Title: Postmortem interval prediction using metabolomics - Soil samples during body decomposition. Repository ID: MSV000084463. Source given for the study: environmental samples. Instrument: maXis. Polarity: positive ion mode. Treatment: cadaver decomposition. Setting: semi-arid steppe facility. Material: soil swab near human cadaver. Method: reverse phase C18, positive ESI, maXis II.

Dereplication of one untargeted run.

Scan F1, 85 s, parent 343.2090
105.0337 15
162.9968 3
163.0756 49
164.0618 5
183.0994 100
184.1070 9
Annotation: Composition C16H32NaO6+; not identified further.
Peak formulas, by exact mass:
  163.0756 = C10H11O2+
  105.0337 = C7H5O+

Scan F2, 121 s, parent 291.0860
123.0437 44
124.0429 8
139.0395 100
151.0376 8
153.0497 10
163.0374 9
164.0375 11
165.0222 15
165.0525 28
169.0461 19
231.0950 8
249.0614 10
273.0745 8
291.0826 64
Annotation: Likely formula C15H14O6 ([M+H]+, ion C15H15O6+). Class: Flavonoids.
Structure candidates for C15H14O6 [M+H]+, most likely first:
  epicatechin, Oc1cc(O)c2c(c1)OC(c1ccc(O)c(O)c1)C(O)C2 0.34
  3`,4,4`,5,7-Pentahydroxyflavan, Oc1cc(O)c2c(c1)OC(c1ccc(O)c(O)c1)CC2O 0.06
  not listed 0.60
Peak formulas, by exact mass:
  273.0745 = C15H13O5+ (loss of H2O)
  163.0374 = C9H7O3+
  151.0376 = C8H7O3+
  139.0395 = C7H7O3+
  123.0437 = C7H7O2+

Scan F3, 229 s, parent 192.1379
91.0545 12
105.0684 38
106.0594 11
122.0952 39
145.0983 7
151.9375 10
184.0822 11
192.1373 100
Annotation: Likely formula C12H17NO ([M+H]+, ion C12H18NO+).
Structure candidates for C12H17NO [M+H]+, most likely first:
  N-Phenethylisobutyramide, CC(C)C(=O)NCCc1ccccc1 0.10
  C4 0 N-Acyl 2-phenylethylamine, CCCC(=O)NCCc1ccccc1 0.03
  not listed 0.87
Peak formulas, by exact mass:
  192.1373 = C12H18NO+ precursor
  122.0952 = C8H12N+ (loss of C4H6O)
  105.0684 = C8H9+ (loss of C4H9NO)
  91.0545 = C7H7+

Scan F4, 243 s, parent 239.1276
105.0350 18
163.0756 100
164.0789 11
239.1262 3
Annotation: Likely formula C13H18O4 ([M+H]+, ion C13H19O4+). Class: Benzene and substituted derivatives.
Structure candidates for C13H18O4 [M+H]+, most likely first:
  1-(2-hydroxypropoxy)propan-2-yl benzoate, CC(O)COCC(C)OC(=O)c1ccccc1 0.30
  3-(3-hydroxypropoxy)propyl benzoate, O=C(OCCCOCCCO)c1ccccc1 0.12
  2-(2-hydroxypropoxy)propyl benzoate, CC(O)COC(C)COC(=O)c1ccccc1 0.06
  1-(1-hydroxypropan-2-yloxy)propan-2-yl benzoate, CC(CO)OCC(C)OC(=O)c1ccccc1 0.06
  2-(1-hydroxypropan-2-yloxy)propyl benzoate, CC(CO)OC(C)COC(=O)c1ccccc1 0.03
  not listed 0.43
Peak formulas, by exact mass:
  239.1262 = C13H19O4+ precursor
  163.0756 = C10H11O2+ (loss of C3H8O2)
  105.0350 = C7H5O+

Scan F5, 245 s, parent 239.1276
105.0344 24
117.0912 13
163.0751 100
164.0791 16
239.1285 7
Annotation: Likely formula C13H18O4 ([M+H]+, ion C13H19O4+). Class: Benzene and substituted derivatives.
Structure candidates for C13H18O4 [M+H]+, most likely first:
  1-(2-hydroxypropoxy)propan-2-yl benzoate, CC(O)COCC(C)OC(=O)c1ccccc1 0.30
  3-(3-hydroxypropoxy)propyl benzoate, O=C(OCCCOCCCO)c1ccccc1 0.12
  2-(2-hydroxypropoxy)propyl benzoate, CC(O)COC(C)COC(=O)c1ccccc1 0.06
  1-(1-hydroxypropan-2-yloxy)propan-2-yl benzoate, CC(CO)OCC(C)OC(=O)c1ccccc1 0.06
  2-(1-hydroxypropan-2-yloxy)propyl benzoate, CC(CO)OC(C)COC(=O)c1ccccc1 0.03
  not listed 0.43
Peak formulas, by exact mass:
  239.1285 = C13H19O4+ precursor
  163.0751 = C10H11O2+ (loss of C3H8O2)
  117.0912 = C6H13O2+
  105.0344 = C7H5O+

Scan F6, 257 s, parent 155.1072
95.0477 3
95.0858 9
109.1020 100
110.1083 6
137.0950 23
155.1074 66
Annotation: Likely formula C9H14O2 ([M+H]+, ion C9H15O2+).
Structure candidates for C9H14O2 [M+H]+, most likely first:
  2-nonen-4-olide, CCCCCC1C=CC(=O)O1 0.43
  2-butan-2-yl-2,3-dihydropyran-6-one, CCC(C)C1CC=CC(=O)O1 0.05
  2-butyl-3-methyl-2H-furan-5-one, CCCCC1OC(=O)C=C1C 0.03
  not listed 0.49
Peak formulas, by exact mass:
  155.1074 = C9H15O2+ precursor
  137.0950 = C9H13O+ (loss of H2O)
  109.1020 = C8H13+ (loss of CH2O2)
  95.0858 = C7H11+ (loss of C2H4O2)

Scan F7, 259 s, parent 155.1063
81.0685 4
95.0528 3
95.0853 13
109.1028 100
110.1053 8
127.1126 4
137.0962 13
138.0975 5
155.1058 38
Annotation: Likely formula C9H14O2 ([M+H]+, ion C9H15O2+).
Structure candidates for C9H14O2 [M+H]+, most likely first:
  2-nonen-4-olide, CCCCCC1C=CC(=O)O1 0.43
  2-butan-2-yl-2,3-dihydropyran-6-one, CCC(C)C1CC=CC(=O)O1 0.05
  2-butyl-3-methyl-2H-furan-5-one, CCCCC1OC(=O)C=C1C 0.03
  not listed 0.49
Peak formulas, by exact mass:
  155.1058 = C9H15O2+ precursor
  137.0962 = C9H13O+ (loss of H2O)
  109.1028 = C8H13+ (loss of CH2O2)
  95.0853 = C7H11+ (loss of C2H4O2)
  81.0685 = C6H9+ (loss of C3H6O2)

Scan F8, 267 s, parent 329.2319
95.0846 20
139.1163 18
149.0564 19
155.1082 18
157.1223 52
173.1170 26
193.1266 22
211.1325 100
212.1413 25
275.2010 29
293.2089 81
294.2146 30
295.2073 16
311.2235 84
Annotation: Likely formula C18H32O5 ([M+H]+, ion C18H33O5+).
Peak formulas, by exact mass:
  311.2235 = C18H31O4+ (loss of H2O)
  293.2089 = C18H29O3+ (loss of 2 H2O)
  275.2010 = C18H27O2+ (loss of 3 H2O)
  211.1325 = C12H19O3+
  173.1170 = C9H17O3+
  157.1223 = C9H17O2+
  155.1082 = C9H15O2+
  95.0846 = C7H11+

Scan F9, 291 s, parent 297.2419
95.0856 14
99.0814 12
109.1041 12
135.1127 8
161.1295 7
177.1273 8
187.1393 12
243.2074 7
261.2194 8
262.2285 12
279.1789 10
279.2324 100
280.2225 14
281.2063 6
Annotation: Composition C18H33O3+; not identified further.
Peak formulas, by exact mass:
  279.2324 = C18H31O2+ (loss of H2O)
  261.2194 = C18H29O+ (loss of 2 H2O)
  99.0814 = C6H11O+
  95.0856 = C7H11+

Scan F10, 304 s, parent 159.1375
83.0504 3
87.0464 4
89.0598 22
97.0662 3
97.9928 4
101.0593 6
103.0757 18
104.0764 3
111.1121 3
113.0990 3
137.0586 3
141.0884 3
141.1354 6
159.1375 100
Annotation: Likely formula C9H18O2 ([M+H]+, ion C9H19O2+).
Structure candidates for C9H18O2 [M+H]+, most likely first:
  Perlargonic acid, CCCCCCCCC(=O)O 0.43
  Methyl n-octanoate, CCCCCCCC(=O)OC 0.18
  7-methyloctanoic acid, CC(C)CCCCCC(=O)O 0.06
  not listed 0.33
Peak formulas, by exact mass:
  159.1375 = C9H19O2+ precursor
  103.0757 = C5H11O2+ (loss of C4H8)
  101.0593 = C5H9O2+ (loss of C4H10)
  97.0662 = C6H9O+ (loss of C3H10O)
  83.0504 = C5H7O+ (loss of C4H12O)

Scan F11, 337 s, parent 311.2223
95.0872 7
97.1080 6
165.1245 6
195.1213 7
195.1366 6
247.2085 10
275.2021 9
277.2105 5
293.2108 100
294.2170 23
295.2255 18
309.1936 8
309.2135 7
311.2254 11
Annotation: Composition C18H31O4+; not identified further.
Peak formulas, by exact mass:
  293.2108 = C18H29O3+ (loss of H2O)
  275.2021 = C18H27O2+ (loss of 2 H2O)
  247.2085 = C17H27O+ (loss of CH2O2 + H2O)
  195.1366 = C12H19O2+
  95.0872 = C7H11+

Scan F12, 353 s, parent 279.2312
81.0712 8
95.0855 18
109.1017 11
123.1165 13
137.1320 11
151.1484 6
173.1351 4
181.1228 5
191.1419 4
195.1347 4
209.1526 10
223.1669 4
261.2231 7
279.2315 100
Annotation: Composition C18H31O2+; not identified further. Class: Fatty Acyls.
Peak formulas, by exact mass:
  279.2315 = C18H31O2+ precursor
  261.2231 = C18H29O+ (loss of H2O)
  223.1669 = C14H23O2+ (loss of C4H8)
  209.1526 = C13H21O2+ (loss of C5H10)
  191.1419 = C13H19O+ (loss of C5H12O)
  181.1228 = C11H17O2+ (loss of C7H14)
  151.1484 = C11H19+
  137.1320 = C10H17+
  123.1165 = C9H15+
  109.1017 = C8H13+
  95.0855 = C7H11+
  81.0712 = C6H9+

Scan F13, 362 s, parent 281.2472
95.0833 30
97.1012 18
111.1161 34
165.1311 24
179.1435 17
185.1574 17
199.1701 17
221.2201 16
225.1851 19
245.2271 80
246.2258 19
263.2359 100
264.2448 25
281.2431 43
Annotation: Composition C18H33O2+; not identified further.
Peak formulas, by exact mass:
  263.2359 = C18H31O+ (loss of H2O)
  245.2271 = C18H29+ (loss of 2 H2O)
  225.1851 = C14H25O2+ (loss of C4H8)
  199.1701 = C12H23O2+ (loss of C6H10)
  179.1435 = C12H19O+
  111.1161 = C8H15+
  97.1012 = C7H13+

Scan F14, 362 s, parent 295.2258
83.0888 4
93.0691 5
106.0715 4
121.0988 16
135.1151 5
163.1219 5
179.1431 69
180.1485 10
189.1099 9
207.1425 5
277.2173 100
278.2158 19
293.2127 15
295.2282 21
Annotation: Likely formula C18H30O3 ([M+H]+, ion C18H31O3+).
Peak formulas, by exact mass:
  295.2282 = C18H31O3+ precursor
  277.2173 = C18H29O2+ (loss of H2O)
  179.1431 = C12H19O+
  135.1151 = C10H15+
  93.0691 = C7H9+

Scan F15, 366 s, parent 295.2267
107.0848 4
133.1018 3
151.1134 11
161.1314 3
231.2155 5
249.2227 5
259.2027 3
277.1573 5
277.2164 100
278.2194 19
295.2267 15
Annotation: Composition C18H31O3+; not identified further.
Peak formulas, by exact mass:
  295.2267 = C18H31O3+ precursor
  277.2164 = C18H29O2+ (loss of H2O)
  249.2227 = C17H29O+ (loss of CH2O2)
  151.1134 = C10H15O+
  107.0848 = C8H11+

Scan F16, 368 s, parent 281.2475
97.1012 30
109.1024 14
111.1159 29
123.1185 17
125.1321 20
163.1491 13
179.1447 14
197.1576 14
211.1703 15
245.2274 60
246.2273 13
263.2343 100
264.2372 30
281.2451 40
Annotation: Composition C18H33O2+; not identified further.
Peak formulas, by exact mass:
  281.2451 = C18H33O2+ precursor
  263.2343 = C18H31O+ (loss of H2O)
  245.2274 = C18H29+ (loss of 2 H2O)
  211.1703 = C13H23O2+ (loss of C5H10)
  179.1447 = C12H19O+
  163.1491 = C12H19+
  125.1321 = C9H17+
  123.1185 = C9H15+
  111.1159 = C8H15+
  109.1024 = C8H13+
  97.1012 = C7H13+

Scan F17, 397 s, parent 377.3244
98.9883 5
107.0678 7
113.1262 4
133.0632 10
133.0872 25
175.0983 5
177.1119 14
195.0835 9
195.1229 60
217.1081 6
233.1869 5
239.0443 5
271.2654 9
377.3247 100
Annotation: Likely formula C21H44O5 ([M+H]+, ion C21H45O5+). Class: Organooxygen compounds.
Structure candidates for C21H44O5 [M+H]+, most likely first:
  2-[2-[2-(2-tridecoxyethoxy)ethoxy]ethoxy]ethanol, CCCCCCCCCCCCCOCCOCCOCCOCCO 0.38
  2-[2-[2-(2-tridecan-5-yloxyethoxy)ethoxy]ethoxy]ethanol, CCCCCCCCC(CCCC)OCCOCCOCCOCCO 0.06
  2-[2-[2-(2-tridecan-6-yloxyethoxy)ethoxy]ethoxy]ethanol, CCCCCCCC(CCCCC)OCCOCCOCCOCCO 0.06
  2-[2-[2-(2-tridecan-7-yloxyethoxy)ethoxy]ethoxy]ethanol, CCCCCCC(CCCCCC)OCCOCCOCCOCCO 0.05
  not listed 0.45
Peak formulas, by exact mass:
  377.3247 = C21H45O5+ precursor
  271.2654 = C17H35O2+
  195.1229 = C8H19O5+
  175.0983 = C8H15O4+

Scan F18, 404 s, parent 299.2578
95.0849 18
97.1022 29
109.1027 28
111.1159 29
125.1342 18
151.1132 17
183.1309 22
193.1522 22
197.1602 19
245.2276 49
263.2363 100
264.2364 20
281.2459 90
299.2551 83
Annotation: Composition C18H35O3+; not identified further.
Peak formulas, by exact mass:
  299.2551 = C18H35O3+ precursor
  281.2459 = C18H33O2+ (loss of H2O)
  263.2363 = C18H31O+ (loss of 2 H2O)
  245.2276 = C18H29+ (loss of 3 H2O)
  151.1132 = C10H15O+
  125.1342 = C9H17+
  111.1159 = C8H15+
  109.1027 = C8H13+
  97.1022 = C7H13+
  95.0849 = C7H11+

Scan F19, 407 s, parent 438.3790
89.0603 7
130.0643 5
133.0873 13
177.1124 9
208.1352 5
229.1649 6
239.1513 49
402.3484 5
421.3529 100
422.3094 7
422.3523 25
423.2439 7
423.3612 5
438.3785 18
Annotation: Composition C23H52NO6+; not identified further.
Peak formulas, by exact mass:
  438.3785 = C23H52NO6+ precursor
  422.3523 = C22H48NO6+ (loss of CH4)
  421.3529 = C23H49O6+ (loss of NH3)

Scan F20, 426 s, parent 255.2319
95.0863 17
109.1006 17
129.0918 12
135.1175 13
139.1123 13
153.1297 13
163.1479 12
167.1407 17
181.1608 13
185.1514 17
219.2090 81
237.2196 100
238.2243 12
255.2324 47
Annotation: Composition C16H31O2+; not identified further.
Structure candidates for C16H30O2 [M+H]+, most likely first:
  5-hexadecanolide, CCCCCCCCCCCC1CCCC(=O)O1 0.15
  not listed 0.85
Peak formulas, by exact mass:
  255.2324 = C16H31O2+ precursor
  237.2196 = C16H29O+ (loss of H2O)
  219.2090 = C16H27+ (loss of 2 H2O)
  185.1514 = C11H21O2+ (loss of C5H10)
  139.1123 = C9H15O+
  135.1175 = C10H15+
  129.0918 = C7H13O2+
  109.1006 = C8H13+
  95.0863 = C7H11+
